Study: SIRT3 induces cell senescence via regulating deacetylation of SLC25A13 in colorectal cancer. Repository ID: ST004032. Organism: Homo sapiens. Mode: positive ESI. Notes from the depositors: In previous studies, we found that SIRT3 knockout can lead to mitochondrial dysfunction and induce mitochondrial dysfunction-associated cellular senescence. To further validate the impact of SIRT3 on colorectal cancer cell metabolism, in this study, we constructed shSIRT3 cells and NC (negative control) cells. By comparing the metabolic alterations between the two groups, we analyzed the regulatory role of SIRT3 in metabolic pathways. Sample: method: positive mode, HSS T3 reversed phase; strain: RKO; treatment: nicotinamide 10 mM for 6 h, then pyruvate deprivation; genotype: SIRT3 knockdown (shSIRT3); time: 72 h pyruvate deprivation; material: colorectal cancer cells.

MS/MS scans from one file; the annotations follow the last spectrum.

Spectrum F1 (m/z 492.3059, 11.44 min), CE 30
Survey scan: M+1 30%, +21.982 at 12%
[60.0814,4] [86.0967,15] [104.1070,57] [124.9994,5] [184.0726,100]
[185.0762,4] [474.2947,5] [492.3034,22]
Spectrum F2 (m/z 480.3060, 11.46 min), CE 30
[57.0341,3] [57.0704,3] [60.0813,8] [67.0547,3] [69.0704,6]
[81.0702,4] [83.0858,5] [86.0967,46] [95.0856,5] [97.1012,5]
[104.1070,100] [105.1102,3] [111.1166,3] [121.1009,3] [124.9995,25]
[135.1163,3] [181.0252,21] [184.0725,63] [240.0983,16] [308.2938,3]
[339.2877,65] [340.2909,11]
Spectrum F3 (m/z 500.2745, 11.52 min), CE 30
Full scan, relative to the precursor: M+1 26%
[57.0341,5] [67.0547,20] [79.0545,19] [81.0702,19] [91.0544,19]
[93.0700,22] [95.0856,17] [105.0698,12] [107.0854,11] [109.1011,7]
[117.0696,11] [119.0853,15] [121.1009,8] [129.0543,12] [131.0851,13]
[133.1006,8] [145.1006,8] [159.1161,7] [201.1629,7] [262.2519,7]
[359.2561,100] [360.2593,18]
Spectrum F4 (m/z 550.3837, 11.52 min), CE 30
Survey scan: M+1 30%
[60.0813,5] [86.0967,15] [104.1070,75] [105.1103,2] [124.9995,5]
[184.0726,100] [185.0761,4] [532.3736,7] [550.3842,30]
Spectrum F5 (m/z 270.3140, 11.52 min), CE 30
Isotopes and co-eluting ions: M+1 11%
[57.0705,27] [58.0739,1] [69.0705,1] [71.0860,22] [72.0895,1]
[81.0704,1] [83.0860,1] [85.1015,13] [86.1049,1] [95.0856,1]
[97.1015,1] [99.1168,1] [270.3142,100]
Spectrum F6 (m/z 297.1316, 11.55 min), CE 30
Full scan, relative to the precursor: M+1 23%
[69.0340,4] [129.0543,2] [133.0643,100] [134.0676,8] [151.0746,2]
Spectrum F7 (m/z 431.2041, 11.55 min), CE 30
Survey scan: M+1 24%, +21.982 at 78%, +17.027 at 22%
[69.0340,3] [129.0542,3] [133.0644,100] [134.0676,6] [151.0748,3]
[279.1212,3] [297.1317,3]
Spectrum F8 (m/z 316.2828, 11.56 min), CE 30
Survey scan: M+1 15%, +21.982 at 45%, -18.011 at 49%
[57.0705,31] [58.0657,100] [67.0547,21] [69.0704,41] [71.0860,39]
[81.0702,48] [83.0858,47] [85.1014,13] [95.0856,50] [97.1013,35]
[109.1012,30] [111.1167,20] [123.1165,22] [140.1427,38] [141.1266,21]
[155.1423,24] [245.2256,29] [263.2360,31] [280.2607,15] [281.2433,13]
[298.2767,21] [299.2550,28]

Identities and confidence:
F1 (492.3059): Fragments are those of a lysophosphatidylcholine. Mass fits LPC 16:2, C24H46NO7P, as [M+H]+.
Peak formulas, by exact mass: m/z 60.0814 C3H10N+; m/z 86.0967 C5H12N+; m/z 104.1070 C5H14NO+; m/z 124.9994 C2H6O4P+; m/z 184.0726 C5H15NO4P+; m/z 492.3034 C24H47NO7P+ precursor
F2 (480.3060): Ion formula C23H47NO7P+; adduct and structure open. Likely class: Glycerophospholipids.
Peak formulas, by exact mass: m/z 60.0813 C3H10N+; m/z 69.0704 C5H9+; m/z 83.0858 C6H11+; m/z 86.0967 C5H12N+; m/z 95.0856 C7H11+; m/z 97.1012 C7H13+; m/z 104.1070 C5H14NO+; m/z 124.9995 C2H6O4P+; m/z 181.0252 C5H10O5P+; m/z 184.0725 C5H15NO4P+; m/z 240.0983 C8H19NO5P+; m/z 339.2877 C21H39O3+ (loss of C2H8NO4P)
F3 (500.2745): [M+H]+ of LPE 20:5, C25H42NO7P (rule-based lipid annotation). Double-bond position and branching are not determined.
Peak formulas, by exact mass: m/z 57.0341 C3H5O+; m/z 67.0547 C5H7+; m/z 79.0545 C6H7+; m/z 81.0702 C6H9+; m/z 91.0544 C7H7+; m/z 93.0700 C7H9+; m/z 95.0856 C7H11+; m/z 105.0698 C8H9+; m/z 107.0854 C8H11+; m/z 109.1011 C8H13+; m/z 117.0696 C9H9+; m/z 119.0853 C9H11+; m/z 121.1009 C9H13+; m/z 129.0543 C6H9O3+; m/z 131.0851 C10H11+; m/z 133.1006 C10H13+; m/z 145.1006 C11H13+; m/z 159.1161 C12H15+; m/z 201.1629 C15H21+; m/z 262.2519 C18H32N+
F4 (550.3837): Lipid: LPC 20:1 (C28H56NO7P, [M+H]+).
Peak formulas, by exact mass: m/z 60.0813 C3H10N+; m/z 86.0967 C5H12N+; m/z 104.1070 C5H14NO+; m/z 124.9995 C2H6O4P+; m/z 184.0726 C5H15NO4P+; m/z 532.3736 C28H55NO6P+ (loss of H2O); m/z 550.3842 C28H57NO7P+ precursor
F5 (270.3140): Ion formula C18H40N+; adduct and structure open. Likely class: Organonitrogen compounds.
Peak formulas, by exact mass: m/z 57.0705 C4H9+; m/z 71.0860 C5H11+ (loss of C13H29N); m/z 85.1015 C6H13+ (loss of C12H27N); m/z 270.3142 C18H40N+ precursor
F6 (297.1316): C15H21O6+; most likely C15H20O6 as [M+H]+. No structure assigned.
Peak formulas, by exact mass: m/z 133.0643 C9H9O+ (loss of C6H12O5)
F7 (431.2041): C24H31O7+; most likely C24H30O7 as [M+H]+. No structure assigned. Likely class: Benzene and substituted derivatives.
Peak formulas, by exact mass: m/z 133.0644 C9H9O+
F8 (316.2828): Ion formula C18H38NO3+; adduct and structure open.
Peak formulas, by exact mass: m/z 57.0705 C4H9+; m/z 67.0547 C5H7+; m/z 69.0704 C5H9+; m/z 71.0860 C5H11+; m/z 81.0702 C6H9+; m/z 83.0858 C6H11+; m/z 85.1014 C6H13+; m/z 95.0856 C7H11+; m/z 97.1013 C7H13+; m/z 109.1012 C8H13+; m/z 111.1167 C8H15+; m/z 123.1165 C9H15+ (loss of C9H23NO3); m/z 141.1266 C9H17O+ (loss of C9H21NO2); m/z 155.1423 C10H19O+ (loss of C8H19NO2); m/z 245.2256 C18H29+ (loss of H9NO3); m/z 263.2360 C18H31O+ (loss of 2 H2O + NH3)
